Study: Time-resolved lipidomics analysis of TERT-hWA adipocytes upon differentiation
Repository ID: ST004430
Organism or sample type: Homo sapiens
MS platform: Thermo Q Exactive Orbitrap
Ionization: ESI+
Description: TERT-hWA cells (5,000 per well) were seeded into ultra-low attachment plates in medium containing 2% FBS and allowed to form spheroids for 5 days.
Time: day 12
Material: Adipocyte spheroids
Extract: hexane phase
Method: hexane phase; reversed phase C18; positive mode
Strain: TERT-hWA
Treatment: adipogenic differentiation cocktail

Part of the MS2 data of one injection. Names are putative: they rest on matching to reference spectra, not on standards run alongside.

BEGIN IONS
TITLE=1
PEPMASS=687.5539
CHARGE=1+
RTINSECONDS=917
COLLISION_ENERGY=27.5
687.555 100 C41H76NaO6+ precursor
409.332 21
431.314 18 C25H44NaO4+
577.520 17
599.502 13 C37H68NaO4+ (loss of C4H8O2)
383.316 10
405.298 9 C23H42NaO4+
95.086 6 C7H11+
71.050 5 C4H7O+
83.086 5 C6H11+
81.071 4 C6H9+
71.086 4 C5H11+
109.102 4 C8H13+
265.253 3 C18H33O+
57.071 3 C4H9+
549.489 3
97.102 3 C7H13+
571.471 3 C35H64NaO4+ (loss of C6H12O2)
411.348 3
69.071 2 C5H9+
121.102 2 C9H13+
239.237 2 C16H31O+
85.102 2 C6H13+
123.117 2 C9H15+
99.081 2 C6H11O+
433.329 2 C25H46NaO4+
135.117 2 C10H15+
67.055 2 C5H7+
111.117 2 C8H15+
89.060 2
149.133 1 C11H17+
137.133 1 C10H17+
247.243 1 C18H31+
237.222 1
125.133 1
55.055 1
END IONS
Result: C41H76NaO6+; most likely C41H76O6 as [M+Na]+. No structure assigned.

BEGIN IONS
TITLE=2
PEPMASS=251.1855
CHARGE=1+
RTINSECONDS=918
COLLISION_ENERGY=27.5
59.050 100 C3H7O+ (loss of C9H20O4)
98.985 71
101.097 33 C6H13O+ (loss of C6H14O4)
117.091 25 C6H13O2+ (loss of C6H14O3)
159.042 20
89.060 11 C4H9O2+ (loss of C8H18O3)
149.023 8
57.034 8 C3H5O+ (loss of C9H22O4)
153.070 8
233.190 6
233.037 6
83.086 5 C6H11+ (loss of C6H16O5)
75.045 4 C3H7O2+ (loss of C9H20O3)
191.105 4
61.066 4
97.006 4
95.050 3
137.096 3
57.071 3
99.081 3
END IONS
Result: C12H27O5+; most likely C12H26O5 as [M+H]+. No structure assigned.
Ranked candidates for C12H26O5 [M+H]+: 0.31 Tetrapropylene glycol, CC(O)COC(C)COC(C)COC(C)CO; 0.06 1-[2-[2-(2-hydroxypropoxy)propoxy]propoxy]propan-2-ol, CC(O)COCC(C)OCC(C)OCC(C)O; 0.05 3-[3-[3-(3-hydroxypropoxy)propoxy]propoxy]propan-1-ol, OCCCOCCCOCCCOCCCO; 0.03 CC(O)COC(C)COCC(C)OCC(C)O; 0.55 something else

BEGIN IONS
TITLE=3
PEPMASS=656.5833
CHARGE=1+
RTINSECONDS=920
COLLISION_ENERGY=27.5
383.316 100 C23H43O4+
523.473 33 C33H63O4+ (loss of C6H15NO2)
411.348 27 C25H47O4+
71.086 24 C5H11+
99.081 21 C6H11O+
57.071 20 C4H9+
95.086 16 C7H11+
109.102 15 C8H13+
551.503 15
97.102 12 C7H13+
85.102 11 C6H13+
71.050 11 C4H7O+
81.071 11 C6H9+
83.086 10 C6H11+
211.206 8 C14H27O+
89.060 7
239.237 7 C16H31O+
123.117 7 C9H15+
69.071 6 C5H9+
117.092 4 C6H13O2+
67.055 4
257.248 3
END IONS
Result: triacylglycerol; TG 36:0; C39H74O6; [M+NH4]+. Only the total of carbons and double bonds is known.

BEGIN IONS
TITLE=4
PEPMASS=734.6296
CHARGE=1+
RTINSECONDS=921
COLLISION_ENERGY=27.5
463.379 100 C29H51O4+
135.117 56 C10H15+
81.071 56 C6H9+
95.086 52 C7H11+
521.459 47 C33H61O4+
547.473 47 C35H63O4+ (loss of C10H21NO2)
97.008 41
461.364 35 C29H49O4+
69.071 35 C5H9+
109.102 34 C8H13+
67.055 32 C5H7+
121.101 30 C9H13+
83.086 29 C6H11+
97.102 29 C7H13+
489.395 28 C31H53O4+
107.086 25 C8H11+
57.071 25 C4H9+
123.117 22 C9H15+
237.222 22 C16H29O+
93.071 22 C7H9+
111.117 16 C8H15+
491.411 16 C31H55O4+
71.086 15 C5H11+
85.102 15 C6H13+
161.133 14 C12H17+
149.133 14 C11H17+
179.143 12 C12H19O+
79.055 12 C6H7+
219.212 12 C16H27+
573.489 12 C37H65O4+ (loss of C8H19NO2)
119.086 10 C9H11+
97.065 10 C6H9O+
137.133 9 C10H17+
311.259 9 C19H35O3+
127.112 8 C8H15O+
55.055 8 C4H7+
END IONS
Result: Level 3: TG 42:3 | C45H80O6 | [M+NH4]+. Sum composition; the individual chains are not resolved.

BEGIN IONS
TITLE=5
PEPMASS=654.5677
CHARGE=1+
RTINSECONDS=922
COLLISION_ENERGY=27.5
381.300 100 C23H41O4+
383.316 70 C23H43O4+
549.489 48 C35H65O4+ (loss of C4H11NO2)
95.086 26 C7H11+
71.050 24 C4H7O+
57.071 19 C4H9+
123.117 16 C9H15+
97.102 15 C7H13+
237.221 14
83.086 14 C6H11+
109.102 14 C8H13+
81.070 14 C6H9+
135.117 12 C10H15+
69.071 12 C5H9+
71.086 11 C5H11+
67.055 10 C5H7+
89.060 10
121.102 10 C9H13+
581.246 9
97.009 9
137.133 8 C10H17+
85.102 7 C6H13+
239.238 6 C16H31O+
111.117 6 C8H15+
219.212 6 C16H27+
216.923 6
128.954 5
614.192 5
300.137 5
96.010 5
299.295 4 C19H39O2+
60.900 4
526.803 4
108.888 4
134.084 4
137.034 4
END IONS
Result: C39H76NO6+; most likely C39H72O6 as [M+NH4]+. No structure assigned.

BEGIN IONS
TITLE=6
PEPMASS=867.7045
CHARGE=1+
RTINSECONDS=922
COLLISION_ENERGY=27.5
867.705 100 C53H96NaO7+ precursor
613.481 17 C37H66NaO5+
319.225 16 C18H32NaO3+
611.465 14 C37H64NaO5+
97.007 4
585.451 3 C35H62NaO5+
293.210 3 C16H30NaO3+
571.471 3 C35H64NaO4+
321.240 3 C18H34NaO3+
549.489 2
95.086 2 C7H11+
81.071 2 C6H9+
83.086 2 C6H11+
301.214 2 C18H30NaO2+
123.117 1 C9H15+
109.102 1 C8H13+
90.977 1
69.071 1 C5H9+
97.102 1 C7H13+
587.467 1
67.055 1 C5H7+
613.527 1
237.222 1 C16H29O+
226.953 1
121.102 1 C9H13+
591.497 1 C35H68NaO5+
107.086 1 C8H11+
71.086 1 C5H11+
505.780 1
229.127 1
569.453 1
597.485 1
125.133 1 C9H17+
223.823 1
330.247 1
610.452 1
END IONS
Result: C53H96NaO7+; most likely C53H96O7 as [M+Na]+. No structure assigned. Likely class: Fatty Acyls.

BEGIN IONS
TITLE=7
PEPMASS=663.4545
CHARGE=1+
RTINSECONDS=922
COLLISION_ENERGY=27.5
495.267 100 C30H40O4P+ (loss of C12H24)
551.329 37 C34H48O4P+ (loss of C8H16)
439.204 25 C26H32O4P+
555.324 13
607.392 9 C38H56O4P+ (loss of C4H8)
97.008 5
55.030 5
611.386 5
383.142 4 C22H24O4P+
499.262 3
END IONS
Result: Neutral formula C42H63O4P ([M+H]+); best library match Tris(2,4-di-tert-butylphenyl)phosphate, SMILES CC(C)(C)c1cc(C(C)(C)C)ccc1OP(=O)(Oc1ccc(C(C)(C)C)cc1C(C)(C)C)Oc1ccc(C(C)(C)C)cc1C(C)(C)C.

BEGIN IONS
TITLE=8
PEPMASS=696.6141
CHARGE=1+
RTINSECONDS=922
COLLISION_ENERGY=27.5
425.363 100 C26H49O4+
521.457 85 C33H61O4+ (loss of C9H21NO2)
451.379 72 C28H51O4+
95.086 68 C7H11+
71.086 41 C5H11+
423.348 41 C26H47O4+
81.071 33 C6H9+
57.071 33 C4H9+
123.117 27 C9H15+
141.128 27 C9H17O+
97.007 24
83.086 23 C6H11+
549.489 23 C35H65O4+ (loss of C7H17NO2)
109.102 23 C8H13+
69.071 20 C5H9+
111.117 19 C8H15+
311.295 18 C20H39O2+
67.055 17 C5H7+
135.117 16 C10H15+
121.101 16 C9H13+
149.133 13 C11H17+
85.102 12 C6H13+
288.921 11
99.081 11 C6H11O+
97.102 11 C7H13+
556.683 10
453.392 9
669.023 9
218.919 9
113.151 9
164.892 8
65.990 8
137.880 8
211.206 7 C14H27O+
END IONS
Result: [M+NH4]+ of TG 39:1, C42H78O6 (rule-based lipid annotation).

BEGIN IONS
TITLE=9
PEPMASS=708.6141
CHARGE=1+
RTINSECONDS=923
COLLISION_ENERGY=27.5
435.348 100 C27H47O4+
437.363 53 C27H49O4+
549.489 51 C35H65O4+ (loss of C8H17NO2)
495.267 49
95.086 36 C7H11+
551.329 36
81.071 32 C6H9+
97.102 28 C7H13+
71.086 28 C5H11+
135.117 27 C10H15+
83.086 23 C6H11+
109.102 23 C8H13+
57.071 20 C4H9+
69.071 20 C5H9+
521.458 20 C33H61O4+ (loss of C10H21NO2)
67.055 19 C5H7+
125.096 16 C8H13O+
107.086 16 C8H11+
411.348 16 C25H47O4+
607.393 15
123.117 14 C9H15+
465.395 14 C29H53O4+
121.102 14 C9H13+
575.504 14 C37H67O4+ (loss of C6H15NO2)
237.222 13 C16H29O+
85.102 13 C6H13+
79.055 12 C6H7+
99.081 11 C6H11O+
409.331 10
111.117 9 C8H15+
239.237 8 C16H31O+
93.071 8 C7H9+
137.133 8 C10H17+
149.133 6 C11H17+
463.379 6 C29H51O4+
263.237 6 C18H31O+
END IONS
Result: Lipid: TG 40:2 (C43H78O6, [M+NH4]+).

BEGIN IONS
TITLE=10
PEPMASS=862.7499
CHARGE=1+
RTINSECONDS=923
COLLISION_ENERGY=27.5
549.489 100 C35H65O4+
589.483 52 C37H65O5+
81.071 47 C6H9+
95.086 45 C7H11+
591.499 41 C37H67O5+
121.102 40 C9H13+
261.222 37 C18H29O+
109.102 37 C8H13+
135.117 33 C10H15+
83.086 33 C6H11+
97.102 28 C7H13+
123.117 26 C9H15+
67.055 25 C5H7+
279.232 25 C18H31O2+
69.071 24 C5H9+
237.222 20 C16H29O+
547.474 20 C35H63O4+
575.505 17 C37H67O4+
107.086 17 C8H11+
149.133 16 C11H17+
573.489 15 C37H65O4+
85.102 14 C6H13+
71.086 14 C5H11+
137.133 14 C10H17+
111.117 13 C8H15+
311.259 13 C19H35O3+
93.070 12 C7H9+
571.472 12
161.133 12 C12H17+
163.148 11 C12H19+
243.212 11 C18H27+
563.466 11
239.237 10 C16H31O+
219.211 8 C16H27+
147.117 7 C11H15+
79.055 7 C6H7+
END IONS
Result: Ion formula C53H100NO7+; adduct and structure open.

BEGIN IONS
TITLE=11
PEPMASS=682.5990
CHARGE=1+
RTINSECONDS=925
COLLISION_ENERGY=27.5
409.332 100 C25H45O4+
383.316 58 C23H43O4+
577.520 41 C37H69O4+ (loss of C4H11NO2)
71.050 28 C4H7O+
95.086 23 C7H11+
83.086 17 C6H11+
81.071 16 C6H9+
71.086 16 C5H11+
109.102 15 C8H13+
265.253 13 C18H33O+
57.071 13 C4H9+
97.102 13 C7H13+
411.348 12 C25H47O4+
549.489 11 C35H65O4+ (loss of C6H15NO2)
135.117 10 C10H15+
69.071 10 C5H9+
89.060 10
121.102 9 C9H13+
85.102 8 C6H13+
99.081 8 C6H11O+
239.237 8 C16H31O+
123.117 7 C9H15+
67.055 7 C5H7+
111.117 7 C8H15+
247.242 5 C18H31+
149.133 4 C11H17+
137.133 4
151.148 3
237.222 3
216.923 3
END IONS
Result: triacylglycerol; TG 38:1; C41H76O6; [M+NH4]+.

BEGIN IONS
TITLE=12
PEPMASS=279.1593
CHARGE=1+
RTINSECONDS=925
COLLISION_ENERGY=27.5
149.024 100 C8H5O3+ (loss of C8H18O)
209.081 21 C11H13O4+ (loss of C5H10)
57.071 20 C4H9+
191.071 16 C11H11O3+ (loss of C5H12O)
167.034 6 C8H7O4+ (loss of C8H16)
END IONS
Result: C16H23O4+; most likely C16H22O4 as [M+H]+. No structure assigned.
Ranked candidates for C16H22O4 [M+H]+: 0.06 2-O-pentan-2-yl 1-O-propyl benzene-1,2-dicarboxylate, CCCOC(=O)c1ccccc1C(=O)OC(C)CCC; 0.04 Dibutyl phthalate, CCCCOC(=O)c1ccccc1C(=O)OCCCC; 0.03 Diisobutyl phthalate, CC(C)COC(=O)c1ccccc1C(=O)OCC(C)C; 0.87 something else

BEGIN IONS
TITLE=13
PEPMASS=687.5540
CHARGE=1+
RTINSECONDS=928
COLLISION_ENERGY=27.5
687.554 100 C41H76NaO6+ precursor
409.332 20
431.314 18 C25H44NaO4+
577.520 15
383.316 10
599.502 9 C37H68NaO4+ (loss of C4H8O2)
405.298 8 C23H42NaO4+
95.086 5 C7H11+
549.489 5
411.347 4
109.102 4 C8H13+
83.086 4 C6H11+
71.050 4 C4H7O+
81.071 4 C6H9+
571.471 4 C35H64NaO4+ (loss of C6H12O2)
71.086 4 C5H11+
57.071 3 C4H9+
97.102 3 C7H13+
265.253 3 C18H33O+
433.330 3 C25H46NaO4+
135.117 3 C10H15+
239.237 3 C16H31O+
123.117 2 C9H15+
85.102 2 C6H13+
121.102 2 C9H13+
69.071 2 C5H9+
67.055 2 C5H7+
99.081 2 C6H11O+
111.117 2 C8H15+
97.006 1
137.133 1 C10H17+
89.060 1
91.058 1
237.222 1 C16H29O+
149.133 1 C11H17+
151.149 1 C11H19+
END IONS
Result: C41H76NaO6+; most likely C41H76O6 as [M+Na]+. No structure assigned. Likely class: Glycerolipids.

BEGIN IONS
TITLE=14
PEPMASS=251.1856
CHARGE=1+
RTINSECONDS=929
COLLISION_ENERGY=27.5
59.050 100 C3H7O+ (loss of C9H20O4)
98.985 62
101.097 32 C6H13O+ (loss of C6H14O4)
117.091 23 C6H13O2+ (loss of C6H14O3)
159.042 16
89.060 9 C4H9O2+ (loss of C8H18O3)
149.024 8
57.034 7 C3H5O+ (loss of C9H22O4)
153.070 6
83.086 6 C6H11+ (loss of C6H16O5)
137.096 5 C9H13O+ (loss of C3H14O4)
75.045 4 C3H7O2+ (loss of C9H20O3)
233.191 4
233.036 4
133.086 3
61.066 3
END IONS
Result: C12H27O5+; most likely C12H26O5 as [M+H]+. No structure assigned. Likely class: Organooxygen compounds.
Ranked candidates for C12H26O5 [M+H]+: 0.31 Tetrapropylene glycol, CC(O)COC(C)COC(C)COC(C)CO; 0.06 1-[2-[2-(2-hydroxypropoxy)propoxy]propoxy]propan-2-ol, CC(O)COCC(C)OCC(C)OCC(C)O; 0.05 3-[3-[3-(3-hydroxypropoxy)propoxy]propoxy]propan-1-ol, OCCCOCCCOCCCOCCCO; 0.03 CC(O)COC(C)COCC(C)OCC(C)O; 0.55 something else

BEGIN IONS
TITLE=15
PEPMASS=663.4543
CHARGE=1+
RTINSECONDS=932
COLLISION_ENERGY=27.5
495.267 100 C30H40O4P+ (loss of C12H24)
551.330 34 C34H48O4P+ (loss of C8H16)
439.204 24 C26H32O4P+
555.325 12
607.392 7 C38H56O4P+ (loss of C4H8)
611.386 5
55.030 4
97.007 4
383.142 4 C22H24O4P+
57.071 4
END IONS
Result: C42H63O4P, seen as [M+H]+. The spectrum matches Tris(2,4-di-tert-butylphenyl)phosphate, CC(C)(C)c1ccc(OP(=O)(Oc2ccc(C(C)(C)C)cc2C(C)(C)C)Oc2ccc(C(C)(C)C)cc2C(C)(C)C)c(C(C)(C)C)c1 (MSI level 2).

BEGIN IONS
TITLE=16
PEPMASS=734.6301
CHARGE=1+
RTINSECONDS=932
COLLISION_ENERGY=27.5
549.489 100 C35H65O4+ (loss of C10H19NO2)
461.363 99 C29H49O4+
463.379 78 C29H51O4+
81.071 65 C6H9+
95.086 64 C7H11+
91.055 43 C7H7+
83.086 42 C6H11+
133.102 39 C10H13+
67.055 39 C5H7+
121.101 36 C9H13+
135.117 36 C10H15+
109.102 32 C8H13+
57.071 32 C4H9+
71.086 32 C5H11+
97.102 28 C7H13+
237.222 28 C16H29O+
151.112 28 C10H15O+
123.117 27 C9H15+
107.086 25 C8H11+
521.460 24 C33H61O4+
69.071 23 C5H9+
85.066 21 C5H9O+
111.117 19 C8H15+
93.071 18 C7H9+
311.259 17 C19H35O3+
313.274 17 C19H37O3+
491.410 16 C31H55O4+
137.133 16 C10H17+
85.102 15 C6H13+
219.211 14 C16H27+
105.070 13 C8H9+
489.394 12 C31H53O4+
97.007 12
547.474 10 C35H63O4+ (loss of C10H21NO2)
79.055 10 C6H7+
239.237 9 C16H31O+
END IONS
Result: Level 3: TG 42:3 | C45H80O6 | [M+NH4]+.

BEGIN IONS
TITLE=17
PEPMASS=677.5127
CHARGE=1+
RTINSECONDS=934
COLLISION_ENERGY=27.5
97.006 100 C3H6KO+
583.010 17
615.706 16
228.849 16
419.880 15
66.079 13
END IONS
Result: Best ion formula, uncertain: C39H74KO6+.

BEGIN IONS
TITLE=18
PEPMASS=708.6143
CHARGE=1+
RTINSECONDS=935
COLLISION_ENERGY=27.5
495.267 100
551.329 84
435.348 69 C27H47O4+
607.391 47
66.046 41
549.488 32 C35H65O4+ (loss of C8H17NO2)
81.071 26 C6H9+
437.363 26
95.086 23 C7H11+
71.086 20 C5H11+
135.117 18 C10H15+
109.102 18 C8H13+
97.102 18 C7H13+
411.349 16 C25H47O4+
83.086 16 C6H11+
663.453 16
409.331 15
97.007 14
57.071 13 C4H9+
439.205 13
575.505 12 C37H67O4+ (loss of C6H15NO2)
107.086 11 C8H11+
123.117 11 C9H15+
125.097 11 C8H13O+
67.055 11 C5H7+
237.222 10 C16H29O+
300.896 10
69.071 10 C5H9+
99.081 10 C6H11O+
232.897 9
121.102 8 C9H13+
555.324 8
611.379 8
93.071 7 C7H9+
232.908 7
111.117 6 C8H15+
END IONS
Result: Lipid: TG 40:2 (C43H78O6, [M+NH4]+). Only the total of carbons and double bonds is known.
